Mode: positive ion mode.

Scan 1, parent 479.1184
strong (>30%): 333.0602 [C16H13O8+ loss of C6H10O4]
medium (5-30%): 71.0498 [C4H7O+] 85.0289 [C4H5O2+] 129.0547 [C6H9O3+]
weak (<5%): 57.0343 [C3H5O+] 375.0704 [C18H15O9+ loss of C4H8O3] 443.0966 [C22H19O10+ loss of 2 H2O]
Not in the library, but it fragments like Iriflophenone 2-O-alpha-rhamnoside (CC1OC(Oc2cc(O)cc(O)c2C(=O)c2ccc(O)cc2)C(O)C(O)C1O) offset by +86.0004 = +C3H2O3. 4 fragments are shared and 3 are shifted. So [M+H]+ of C22H22O12. The formula is firmer than the structure. RT = 264 s

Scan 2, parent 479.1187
strong (>30%): 333.0602 [C16H13O8+ loss of C6H10O4]
medium (5-30%): 71.0498 [C4H7O+] 85.0289 [C4H5O2+] 129.0547 [C6H9O3+]
weak (<5%): 57.0343 [C3H5O+] 359.0756 443.0946 461.1060 479.1178 [C22H23O12+ (precursor)]
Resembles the [M+H]+ spectrum of Iriflophenone 2-O-alpha-rhamnoside (CC1OC(Oc2cc(O)cc(O)c2C(=O)c2ccc(O)cc2)C(O)C(O)C1O, m/z 393.1180); the precursor differs by +C3H2O3. 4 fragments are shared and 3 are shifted. So [M+H]+ of C22H22O12. The formula is firmer than the structure. RT = 263 s

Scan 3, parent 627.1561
strong (>30%): 319.0446 [C15H11O8+]
medium (5-30%): 71.0498 [C4H7O+] 85.0289 [C4H5O2+] 333.0599 [C16H13O8+]
weak (<5%): 97.0287 127.0392 129.0550 [C6H9O3+] 145.0494
[M+H]+ of C27H30O17: myricetin-3-rutinoside, CC1OC(OCC2OC(Oc3c(-c4cc(O)c(O)c(O)c4)oc4cc(O)cc(O)c4c3=O)C(O)C(O)C2O)C(O)C(O)C1O, or an isomer much like it. Class: Flavonoids. (p = 0.92). RT = 261 s

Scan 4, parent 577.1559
strong (>30%): 325.0701 [C18H13O6+] 409.0927 [C22H17O8+ loss of C5H12O6] 421.0911 427.1016 [C22H19O9+ loss of C5H10O5] 439.1022 [C23H19O9+ loss of C4H10O5] 457.1141 [C23H21O10+ loss of C4H8O4] 523.1219 541.1324 559.1438 [C27H27O13+ loss of H2O]
medium (5-30%): 337.0710 [C19H13O6+] 353.0645 391.0811 481.1141 [C25H21O10+ loss of C2H8O4] 505.1126 [C27H21O10+ loss of H8O4]
Composition C27H29O14+; not identified further. (p = 1.00). RT = 259 s.
Candidates for C27H30O15 [M+H-H2O]+, with the chance of each: Vicenin 2, O=c1cc(-c2ccc(O)cc2)oc2c(C3OC(CO)C(O)C(O)C3O)c(O)c(C3OC(CO)C(O)C(O)C3O)c(O)c12 0.20; O=c1c(-c2ccc(O)cc2)coc2c(C3OC(CO)C(O)C(O)C3O)c(O)c(C3OC(CO)C(O)C(O)C3O)c(O)c12 0.06; not listed 0.74

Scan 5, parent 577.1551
strong (>30%): 307.0611 [C18H11O5+] 323.0547 [C18H11O6+] 325.0704 [C18H13O6+] 353.0657 [C19H13O7+] 409.0920 [C22H17O8+ loss of C5H12O6] 421.0923 427.1023 [C22H19O9+ loss of C5H10O5] 439.1020 [C23H19O9+ loss of C4H10O5] 457.1134 [C23H21O10+ loss of C4H8O4] 481.1122 [C25H21O10+ loss of C2H8O4] 523.1246 [C27H23O11+ loss of 3 H2O] 541.1336 [C27H25O12+ loss of 2 H2O]
medium (5-30%): 337.0703 [C19H13O6+] 391.0820
Composition C27H29O14+; not identified further. (p = 1.00). RT = 265 s.
Candidates for C27H30O15 [M+H-H2O]+, with the chance of each: Vicenin 2, O=c1cc(-c2ccc(O)cc2)oc2c(C3OC(CO)C(O)C(O)C3O)c(O)c(C3OC(CO)C(O)C(O)C3O)c(O)c12 0.20; O=c1c(-c2ccc(O)cc2)coc2c(C3OC(CO)C(O)C(O)C3O)c(O)c(C3OC(CO)C(O)C(O)C3O)c(O)c12 0.06; not listed 0.74

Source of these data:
Source: Goeppertia ornata
Mass spectrometer: Orbitrap Fusion
Sample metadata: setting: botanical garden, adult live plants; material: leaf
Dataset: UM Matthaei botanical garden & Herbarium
